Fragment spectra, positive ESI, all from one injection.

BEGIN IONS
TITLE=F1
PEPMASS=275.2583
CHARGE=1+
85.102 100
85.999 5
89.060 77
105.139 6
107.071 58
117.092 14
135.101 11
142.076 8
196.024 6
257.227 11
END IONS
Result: Main product ions: 135.101 C6H15O3+, 117.092 C6H13O2+, 107.071 C4H11O3+, 85.102 C6H13+. Ion C16H35O3+, likely [M+H]+ of C16H34O3; structure open. Class: Organooxygen compounds. Confidence 0.97. Observed at 9.9 min.
Ranked candidates for C16H34O3 [M+H]+: 0.30 2-(2-dodecoxyethoxy)ethanol, CCCCCCCCCCCCOCCOCCO; 0.70 something else

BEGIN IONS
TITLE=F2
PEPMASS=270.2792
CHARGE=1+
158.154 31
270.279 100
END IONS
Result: Composition C17H36NO+; not identified further. Confidence 0.99. Observed at 10.3 min.
Ranked candidates for C17H35NO [M+H]+: 0.11 N-octylnonanamide, CCCCCCCCNC(=O)CCCCCCCC; 0.89 something else

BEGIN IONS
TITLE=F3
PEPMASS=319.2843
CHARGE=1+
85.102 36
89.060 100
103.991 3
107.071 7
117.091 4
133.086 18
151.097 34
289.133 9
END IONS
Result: Fragments: 151.097 C6H15O4+, 107.071 C4H11O3+, 85.102 C6H13+. Formula C18H38O4, ion [M+H]+. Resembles Triethylene Glycol Monododecyl Ether (CCCCCCCCCCCCOCCOCCOCCO) but not peak for peak; possibly an isomer. Branching and double-bond position are not determined by this spectrum. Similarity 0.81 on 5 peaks. Observed at 9.9 min.

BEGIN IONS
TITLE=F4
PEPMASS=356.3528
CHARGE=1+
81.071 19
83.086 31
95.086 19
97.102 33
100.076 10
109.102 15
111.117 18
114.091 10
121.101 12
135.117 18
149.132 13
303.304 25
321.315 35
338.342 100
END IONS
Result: Peaks explained: 338.342 C22H44NO+, 321.315 C22H41O+, 97.102 C7H13+, 83.086 C6H11+. Composition C22H46NO2+; not identified further. Class: Fatty Acyls. Confidence 1.00. Observed at 10.2 min.

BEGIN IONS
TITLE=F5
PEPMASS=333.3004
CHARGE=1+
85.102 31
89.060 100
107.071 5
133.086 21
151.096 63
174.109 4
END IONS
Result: Peaks explained: 151.096 C6H15O4+, 107.071 C4H11O3+, 85.102 C6H13+. Composition C19H41O4+; not identified further. Class: Organooxygen compounds. Confidence 1.00. Observed at 10.0 min.

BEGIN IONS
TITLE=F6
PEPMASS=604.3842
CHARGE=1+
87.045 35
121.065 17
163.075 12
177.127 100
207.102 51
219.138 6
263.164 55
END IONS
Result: Peaks explained: 263.164 C16H23O3+, 207.102 C12H15O3+, 177.127 C12H17O+, 163.075 C10H11O2+, 121.065 C8H9O+, 87.045 C4H7O2+. Cc1cc(CCC(=O)OCCOCCOCCOC(=O)CCc2cc(C)c(O)c(C(C)(C)C)c2)cc(C(C)(C)C)c1O or a close isomer (C34H50O8, [M+NH4]+). Class: Benzene and substituted derivatives. Confidence 0.94. Observed at 9.8 min.
Ranked candidates for C34H50O8 [M+NH4]+: 0.43 Cc1cc(CCC(=O)OCCOCCOCCOC(=O)CCc2cc(C)c(O)c(C(C)(C)C)c2)cc(C(C)(C)C)c1O; 0.57 something else

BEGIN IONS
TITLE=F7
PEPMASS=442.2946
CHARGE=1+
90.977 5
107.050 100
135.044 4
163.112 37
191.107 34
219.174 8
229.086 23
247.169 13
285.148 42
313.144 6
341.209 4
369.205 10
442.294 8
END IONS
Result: Main product ions: 285.148 C18H21O3+, 163.112 C11H15O+, 107.050 C7H7O+. Ion C27H40NO4+, likely [M+NH4]+ of C27H36O4; structure open. Class: Benzene and substituted derivatives. Confidence 0.94. Observed at 10.3 min.

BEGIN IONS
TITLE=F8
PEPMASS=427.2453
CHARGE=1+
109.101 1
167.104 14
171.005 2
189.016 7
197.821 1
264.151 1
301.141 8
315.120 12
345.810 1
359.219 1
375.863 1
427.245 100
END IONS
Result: Main product ions: 315.120 C16H20NaO5+, 189.016 C8H6NaO4+, 167.104 C8H16NaO2+. Ion C24H36NaO5+, likely [M+Na]+ of C24H36O5; structure open. Class: Benzene and substituted derivatives. Confidence 0.98. Observed at 10.2 min.
Ranked candidates for C24H36O5 [M+Na]+: 0.08 CCCCC(CC)COC(=O)c1ccccc1C(=O)OCC(CC)CCC(C)=O (in silico); 0.05 2-O-octanoyl 1-O-octyl benzene-1,2-dicarboxylate, CCCCCCCCOC(=O)c1ccccc1C(=O)OC(=O)CCCCCCC; 0.87 something else

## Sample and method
Acquired on: Q Exactive
Method: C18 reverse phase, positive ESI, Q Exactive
Run type: blank
Title: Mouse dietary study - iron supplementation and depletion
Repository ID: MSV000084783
